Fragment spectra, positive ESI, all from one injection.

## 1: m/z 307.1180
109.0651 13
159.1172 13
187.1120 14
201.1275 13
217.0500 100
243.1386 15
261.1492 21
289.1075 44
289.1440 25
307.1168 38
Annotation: The ion is C16H19O6+. Observed at 7.4 min.
Peak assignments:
109.0651 C7H9O+
159.1172 C12H15+
187.1120 C13H15O+
201.1275 C14H17O+
217.0500 C12H9O4+
289.1075 C16H17O5+
307.1168 precursor

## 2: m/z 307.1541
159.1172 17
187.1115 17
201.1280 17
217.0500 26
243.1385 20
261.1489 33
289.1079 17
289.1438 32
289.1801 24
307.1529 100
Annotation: Ion C17H23O5+, likely [M+H]+ of C17H22O5; structure open. Observed at 7.5 min.
Possible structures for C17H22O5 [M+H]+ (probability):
Tenulin, CC1CC2OC(=O)C3(C)C2C(OC3(C)O)C2(C)C(=O)C=CC12 (18%)
Arnicolide A, CC(=O)OC1C2C(CC(C)C3C=CC(=O)C31C)OC(=O)C2C (8%)
other (74%)
Peak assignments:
159.1172 C12H15+
187.1115 C13H15O+
201.1280 C14H17O+
243.1385 C16H19O2+
261.1489 C16H21O3+
289.1438 C17H21O4+
307.1529 precursor

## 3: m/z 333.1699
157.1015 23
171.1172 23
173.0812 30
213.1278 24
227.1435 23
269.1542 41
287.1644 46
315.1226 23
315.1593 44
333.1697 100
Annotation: The ion is C19H25O5+. Observed at 7.5 min.
Peak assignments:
157.1015 C12H13+
171.1172 C13H15+
173.0812 C8H13O4+
213.1278 C15H17O+
227.1435 C16H19O+
269.1542 C18H21O2+
287.1644 C18H23O3+
315.1593 C19H23O4+
333.1697 precursor

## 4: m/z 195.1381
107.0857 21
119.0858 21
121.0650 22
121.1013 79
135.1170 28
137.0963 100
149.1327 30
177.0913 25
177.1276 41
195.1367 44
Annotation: The ion is C12H19O2+. Observed at 7.6 min.
Peak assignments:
107.0857 C8H11+
119.0858 C9H11+
121.0650 C8H9O+
121.1013 C9H13+
135.1170 C10H15+
137.0963 C9H13O+
149.1327 C11H17+
177.1276 C12H17O+
195.1367 precursor

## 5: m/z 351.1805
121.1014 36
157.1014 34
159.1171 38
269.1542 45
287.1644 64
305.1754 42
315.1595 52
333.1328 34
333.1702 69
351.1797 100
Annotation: Ion C19H27O6+, likely [M+H]+ of C19H26O6; structure open. Observed at 7.6 min.
Peak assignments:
121.1014 C9H13+
157.1014 C12H13+
159.1171 C12H15+
269.1542 C18H21O2+
287.1644 C18H23O3+
305.1754 C18H25O4+
315.1595 C19H23O4+
333.1702 C19H25O5+
351.1797 precursor

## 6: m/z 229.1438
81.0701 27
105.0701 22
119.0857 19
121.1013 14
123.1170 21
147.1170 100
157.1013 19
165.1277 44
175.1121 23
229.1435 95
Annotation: C12H20O4, [M+H]+: FA 12:2;O2 or an isomer (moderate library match). The places of the oxygens and of any double bond are not determined. Belongs to fatty acid. Observed at 7.6 min.
Peak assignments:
81.0701 C6H9+
105.0701 C8H9+
119.0857 C9H11+
121.1013 C9H13+
123.1170 C9H15+
147.1170 C11H15+
157.1013 C12H13+
165.1277 C11H17O+
175.1121 C12H15O+
229.1435 precursor

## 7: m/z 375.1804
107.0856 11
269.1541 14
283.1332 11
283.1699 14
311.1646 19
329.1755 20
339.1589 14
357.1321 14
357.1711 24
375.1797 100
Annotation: The ion is C21H27O6+. Observed at 7.6 min.
Peak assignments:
107.0856 C8H11+
269.1541 C18H21O2+
283.1332 C18H19O3+
283.1699 C19H23O2+
311.1646 C20H23O3+
329.1755 C20H25O4+
339.1589 C21H23O4+
357.1711 C21H25O5+
375.1797 precursor

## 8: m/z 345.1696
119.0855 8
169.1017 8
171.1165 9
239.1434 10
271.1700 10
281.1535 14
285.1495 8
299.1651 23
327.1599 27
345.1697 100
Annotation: The ion is C20H25O5+. Observed at 7.6 min.
Peak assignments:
119.0855 C9H11+
169.1017 C13H13+
171.1165 C13H15+
239.1434 C17H19O+
271.1700 C18H23O2+
281.1535 C19H21O2+
285.1495 C18H21O3+
299.1651 C19H23O3+
327.1599 C20H23O4+
345.1697 precursor

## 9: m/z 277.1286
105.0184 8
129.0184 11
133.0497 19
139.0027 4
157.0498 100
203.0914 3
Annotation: [M+H]+ of Triethyl citrate (C12H20O7); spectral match. CCOC(=O)CC(O)(CC(=O)OCC)C(=O)OCC. Class: Carboxylic acids and derivatives. Observed at 7.7 min.
Peak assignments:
105.0184 C3H5O4+
129.0184 C5H5O4+
133.0497 C5H9O4+
157.0498 C7H9O4+
203.0914 C9H15O5+

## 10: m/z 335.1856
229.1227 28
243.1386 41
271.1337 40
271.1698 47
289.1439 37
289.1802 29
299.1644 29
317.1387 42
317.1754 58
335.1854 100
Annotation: The ion is C19H27O5+. Observed at 7.7 min.
Peak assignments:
229.1227 C15H17O2+
243.1386 C16H19O2+
271.1337 C17H19O3+
271.1698 C18H23O2+
289.1439 C17H21O4+
289.1802 C18H25O3+
299.1644 C19H23O3+
317.1754 C19H25O4+
335.1854 precursor

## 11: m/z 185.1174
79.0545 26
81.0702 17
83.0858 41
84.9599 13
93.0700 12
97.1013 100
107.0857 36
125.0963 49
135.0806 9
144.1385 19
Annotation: The ion is C10H17O3+. Observed at 7.7 min.
Peak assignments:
79.0545 C6H7+
81.0702 C6H9+
83.0858 C6H11+
93.0700 C7H9+
97.1013 C7H13+
107.0857 C8H11+
125.0963 C8H13O+
135.0806 C9H11O+

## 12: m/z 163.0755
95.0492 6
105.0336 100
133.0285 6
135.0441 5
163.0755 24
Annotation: The ion is C10H11O2+. Observed at 7.8 min.
Peak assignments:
95.0492 C6H7O+
105.0336 C7H5O+
133.0285 C8H5O2+
135.0441 C8H7O2+
163.0755 precursor

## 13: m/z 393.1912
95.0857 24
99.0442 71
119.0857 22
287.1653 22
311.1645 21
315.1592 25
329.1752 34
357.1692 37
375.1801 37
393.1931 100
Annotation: Ion C21H29O7+, likely [M+H]+ of C21H28O7; structure open. Observed at 7.8 min.
Peak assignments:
95.0857 C7H11+
99.0442 C5H7O2+
119.0857 C9H11+
287.1653 C18H23O3+
311.1645 C20H23O3+
315.1592 C19H23O4+
329.1752 C20H25O4+
357.1692 C21H25O5+
375.1801 C21H27O6+
393.1931 precursor

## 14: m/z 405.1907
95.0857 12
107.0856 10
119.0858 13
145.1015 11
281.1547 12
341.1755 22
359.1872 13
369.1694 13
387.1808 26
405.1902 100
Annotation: Ion C22H29O7+, likely [M+H]+ of C22H28O7; structure open. Observed at 7.9 min.
Peak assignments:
95.0857 C7H11+
107.0856 C8H11+
119.0858 C9H11+
145.1015 C11H13+
281.1547 C19H21O2+
341.1755 C21H25O4+
369.1694 C22H25O5+
387.1808 C22H27O6+
405.1902 precursor

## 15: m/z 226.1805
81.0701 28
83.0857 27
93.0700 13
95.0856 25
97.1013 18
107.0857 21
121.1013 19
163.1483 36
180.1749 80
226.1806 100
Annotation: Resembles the [M+H-H2O]+ spectrum of Brassylic acid (O=C(O)CCCCCCCCCCCC(=O)O, m/z 227.1642); the precursor differs by +HN -O. That gives C13H24NO2+. Suggests O replaced by NH (such as acid to amide). Treat the relationship as a lead only. Observed at 7.9 min.
Peak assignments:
81.0701 C6H9+
83.0857 C6H11+
93.0700 C7H9+
95.0856 C7H11+
97.1013 C7H13+
107.0857 C8H11+
121.1013 C9H13+
163.1483 C12H19+
180.1749 C12H22N+
226.1806 precursor

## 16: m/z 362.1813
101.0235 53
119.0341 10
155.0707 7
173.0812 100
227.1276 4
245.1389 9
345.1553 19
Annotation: The ion is C16H28NO8+. Observed at 7.9 min.
Peak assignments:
101.0235 C4H5O3+
119.0341 C4H7O4+
155.0707 C8H11O3+
173.0812 C8H13O4+
245.1389 C12H21O5+
345.1553 C16H25O8+

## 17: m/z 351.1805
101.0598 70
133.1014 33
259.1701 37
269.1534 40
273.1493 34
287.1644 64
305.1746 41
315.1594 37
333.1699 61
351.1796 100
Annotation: Ion C19H27O6+, likely [M+H]+ of C19H26O6; structure open. Observed at 8.0 min.
Peak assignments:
101.0598 C5H9O2+
133.1014 C10H13+
259.1701 C17H23O2+
269.1534 C18H21O2+
273.1493 C17H21O3+
287.1644 C18H23O3+
305.1746 C18H25O4+
315.1594 C19H23O4+
333.1699 C19H25O5+
351.1796 precursor

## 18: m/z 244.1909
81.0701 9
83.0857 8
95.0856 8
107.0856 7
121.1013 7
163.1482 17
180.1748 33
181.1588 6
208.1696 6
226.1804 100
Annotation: Ion C13H26NO3+, likely [M+H]+ of C13H25NO3; structure open. Likely class: Fatty Acyls. Observed at 8.0 min.
Possible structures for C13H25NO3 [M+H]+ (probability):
13-amino-13-oxotridecanoic acid, NC(=O)CCCCCCCCCCCC(=O)O (in silico) (21%)
other (79%)
Peak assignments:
81.0701 C6H9+
83.0857 C6H11+
95.0856 C7H11+
107.0856 C8H11+
121.1013 C9H13+
163.1482 C12H19+
180.1748 C12H22N+
181.1588 C12H21O+
208.1696 C13H22NO+
226.1804 C13H24NO2+

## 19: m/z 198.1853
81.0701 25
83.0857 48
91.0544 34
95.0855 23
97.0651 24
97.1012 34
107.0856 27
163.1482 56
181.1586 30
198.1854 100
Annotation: The ion is C12H24NO+. Observed at 8.0 min.
Peak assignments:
81.0701 C6H9+
83.0857 C6H11+
91.0544 C7H7+
95.0855 C7H11+
97.0651 C6H9O+
97.1012 C7H13+
107.0856 C8H11+
163.1482 C12H19+
181.1586 C12H21O+
198.1854 precursor

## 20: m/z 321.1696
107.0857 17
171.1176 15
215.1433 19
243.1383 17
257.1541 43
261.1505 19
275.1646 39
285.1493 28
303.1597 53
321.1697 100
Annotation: Ion C18H25O5+, likely [M+H]+ of C18H24O5; structure open. Observed at 8.0 min.
Peak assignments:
107.0857 C8H11+
171.1176 C13H15+
215.1433 C15H19O+
243.1383 C16H19O2+
257.1541 C17H21O2+
275.1646 C17H23O3+
285.1493 C18H21O3+
303.1597 C18H23O4+
321.1697 precursor

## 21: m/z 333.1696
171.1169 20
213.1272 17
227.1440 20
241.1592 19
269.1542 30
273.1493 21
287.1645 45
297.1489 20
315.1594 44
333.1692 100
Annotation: The ion is C19H25O5+. Observed at 8.0 min.
Peak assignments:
171.1169 C13H15+
213.1272 C15H17O+
227.1440 C16H19O+
241.1592 C17H21O+
269.1542 C18H21O2+
273.1493 C17H21O3+
287.1645 C18H23O3+
297.1489 C19H21O3+
315.1594 C19H23O4+
333.1692 precursor

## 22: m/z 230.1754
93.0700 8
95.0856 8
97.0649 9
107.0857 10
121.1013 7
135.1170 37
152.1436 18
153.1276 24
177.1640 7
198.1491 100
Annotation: Ion C12H24NO3+, likely [M+H]+ of C12H23NO3; structure open. Likely class: Fatty Acyls. Observed at 8.1 min.
Peak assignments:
93.0700 C7H9+
95.0856 C7H11+
97.0649 C6H9O+
107.0857 C8H11+
121.1013 C9H13+
135.1170 C10H15+
152.1436 C10H18N+
153.1276 C10H17O+
198.1491 C11H20NO2+

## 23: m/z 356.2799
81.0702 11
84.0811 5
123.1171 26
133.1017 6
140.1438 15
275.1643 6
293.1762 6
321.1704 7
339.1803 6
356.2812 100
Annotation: Ion C20H38NO4+, likely [M+H]+ of C20H37NO4; structure open. Observed at 8.1 min.
Peak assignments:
81.0702 C6H9+
84.0811 C5H10N+
123.1171 C9H15+
133.1017 C10H13+
140.1438 C9H18N+
356.2812 precursor

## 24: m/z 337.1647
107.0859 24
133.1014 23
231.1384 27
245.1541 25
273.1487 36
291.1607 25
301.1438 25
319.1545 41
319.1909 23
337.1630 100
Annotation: No annotation. Observed at 8.2 min.

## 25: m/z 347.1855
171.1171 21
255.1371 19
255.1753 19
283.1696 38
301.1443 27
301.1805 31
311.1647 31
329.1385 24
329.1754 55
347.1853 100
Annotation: The ion is C20H27O5+. Observed at 8.2 min.
Peak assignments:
171.1171 C13H15+
255.1753 C18H23O+
283.1696 C19H23O2+
301.1443 C18H21O4+
301.1805 C19H25O3+
311.1647 C20H23O3+
329.1754 C20H25O4+
347.1853 precursor

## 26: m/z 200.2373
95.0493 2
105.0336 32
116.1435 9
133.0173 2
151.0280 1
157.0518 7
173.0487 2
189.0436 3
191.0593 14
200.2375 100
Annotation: Unassigned. Observed at 8.2 min.

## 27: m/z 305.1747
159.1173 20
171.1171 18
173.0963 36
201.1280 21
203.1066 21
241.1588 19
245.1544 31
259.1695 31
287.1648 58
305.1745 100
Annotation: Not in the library, but it fragments like parthenolide (C=C1C(=O)OC2C1CCC(C)=CCCC1(C)OC21) offset by +56.0262 = +C3H4O. That gives C18H24O4 ([M+H]+). The formula is firmer than the structure. Observed at 8.3 min.
Peak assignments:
159.1173 C12H15+
171.1171 C13H15+
173.0963 C12H13O+
201.1280 C14H17O+
203.1066 C13H15O2+
241.1588 C17H21O+
245.1544 C16H21O2+
259.1695 C17H23O2+
287.1648 C18H23O3+
305.1745 precursor

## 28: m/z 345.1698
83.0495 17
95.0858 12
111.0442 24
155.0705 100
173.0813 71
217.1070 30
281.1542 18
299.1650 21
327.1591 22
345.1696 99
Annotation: The ion is C20H25O5+. Observed at 8.3 min.
Peak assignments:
83.0495 C5H7O+
95.0858 C7H11+
111.0442 C6H7O2+
155.0705 C8H11O3+
173.0813 C8H13O4+
217.1070 C10H17O5+
281.1542 C19H21O2+
299.1650 C19H23O3+
327.1591 C20H23O4+
345.1696 precursor

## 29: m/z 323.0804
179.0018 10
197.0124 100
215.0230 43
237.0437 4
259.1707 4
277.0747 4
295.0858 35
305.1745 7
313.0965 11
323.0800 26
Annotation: Unknown. Observed at 8.3 min.

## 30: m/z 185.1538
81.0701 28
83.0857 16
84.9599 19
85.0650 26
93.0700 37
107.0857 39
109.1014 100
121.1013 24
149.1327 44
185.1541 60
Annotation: Ion C11H21O2+, likely [M+H]+ of C11H20O2; structure open. Observed at 8.5 min.
Peak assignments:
81.0701 C6H9+
83.0857 C6H11+
85.0650 C5H9O+
93.0700 C7H9+
107.0857 C8H11+
109.1014 C8H13+
121.1013 C9H13+
149.1327 C11H17+
185.1541 precursor

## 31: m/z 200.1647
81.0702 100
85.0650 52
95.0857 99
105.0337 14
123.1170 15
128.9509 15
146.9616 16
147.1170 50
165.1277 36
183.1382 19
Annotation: The ion is C11H22NO2+. Observed at 8.5 min.
Peak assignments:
81.0702 C6H9+
85.0650 C5H9O+
95.0857 C7H11+
123.1170 C9H15+
147.1170 C11H15+
165.1277 C11H17O+
183.1382 C11H19O2+

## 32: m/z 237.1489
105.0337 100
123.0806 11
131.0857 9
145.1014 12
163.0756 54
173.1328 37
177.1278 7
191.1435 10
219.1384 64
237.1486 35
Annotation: The ion is C14H21O3+. Observed at 8.5 min.
Peak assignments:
105.0337 C7H5O+
123.0806 C8H11O+
131.0857 C10H11+
145.1014 C11H13+
163.0756 C10H11O2+
173.1328 C13H17+
177.1278 C12H17O+
191.1435 C13H19O+
219.1384 C14H19O2+
237.1486 precursor

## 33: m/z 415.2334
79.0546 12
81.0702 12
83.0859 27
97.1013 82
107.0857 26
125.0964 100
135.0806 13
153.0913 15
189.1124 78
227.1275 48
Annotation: The ion is C21H35O8+. Observed at 8.5 min.
Peak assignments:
79.0546 C6H7+
81.0702 C6H9+
83.0859 C6H11+
97.1013 C7H13+
107.0857 C8H11+
125.0964 C8H13O+
135.0806 C9H11O+
153.0913 C9H13O2+
189.1124 C9H17O4+
227.1275 C12H19O4+

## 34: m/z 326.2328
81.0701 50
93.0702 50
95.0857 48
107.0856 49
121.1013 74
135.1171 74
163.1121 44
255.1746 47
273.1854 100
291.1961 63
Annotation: The ion is C18H32NO4+. Observed at 8.5 min.
Peak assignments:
81.0701 C6H9+
93.0702 C7H9+
95.0857 C7H11+
107.0856 C8H11+
121.1013 C9H13+
135.1171 C10H15+
163.1121 C11H15O+
255.1746 C18H23O+
273.1854 C18H25O2+
291.1961 C18H27O3+

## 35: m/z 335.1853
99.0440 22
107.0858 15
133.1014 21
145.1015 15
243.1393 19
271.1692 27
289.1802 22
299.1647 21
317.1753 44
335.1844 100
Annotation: The ion is C19H27O5+. Observed at 8.6 min.
Peak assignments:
99.0440 C5H7O2+
107.0858 C8H11+
133.1014 C10H13+
145.1015 C11H13+
271.1692 C18H23O2+
289.1802 C18H25O3+
299.1647 C19H23O3+
317.1753 C19H25O4+
335.1844 precursor

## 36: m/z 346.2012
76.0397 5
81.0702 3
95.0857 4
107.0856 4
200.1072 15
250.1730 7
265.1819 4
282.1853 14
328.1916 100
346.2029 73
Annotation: The ion is C20H28NO4+. Likely class: Prenol lipids. Observed at 8.6 min.
Peak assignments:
76.0397 C2H6NO2+
95.0857 C7H11+
107.0856 C8H11+
200.1072 C13H14NO+
282.1853 C19H24NO+
328.1916 C20H26NO3+
346.2029 precursor

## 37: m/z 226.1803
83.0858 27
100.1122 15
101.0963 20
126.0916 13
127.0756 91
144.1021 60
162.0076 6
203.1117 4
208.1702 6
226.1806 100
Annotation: The ion is C13H24NO2+. Observed at 8.6 min.
Peak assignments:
83.0858 C6H11+
100.1122 C6H14N+
101.0963 C6H13O+
126.0916 C7H12NO+
127.0756 C7H11O2+
144.1021 C7H14NO2+
208.1702 C13H22NO+
226.1806 precursor

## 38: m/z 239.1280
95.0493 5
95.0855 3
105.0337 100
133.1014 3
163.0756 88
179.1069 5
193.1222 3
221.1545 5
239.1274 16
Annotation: Ion C13H19O4+, likely [M+H]+ of C13H18O4; structure open. Likely class: Benzene and substituted derivatives. Observed at 8.6 min.
Peak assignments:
95.0493 C6H7O+
105.0337 C7H5O+
163.0756 C10H11O2+
179.1069 C11H15O2+
239.1274 precursor

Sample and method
Source given for the study: environmental samples
Acquired on: Q Exactive
Material: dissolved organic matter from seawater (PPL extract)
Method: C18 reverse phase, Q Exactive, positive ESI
Extract: solid phase extraction (PPL), methanol
Project: Lab ETNP 2017 and 2018
Keywords: DOM, marine metabolomes
Accession: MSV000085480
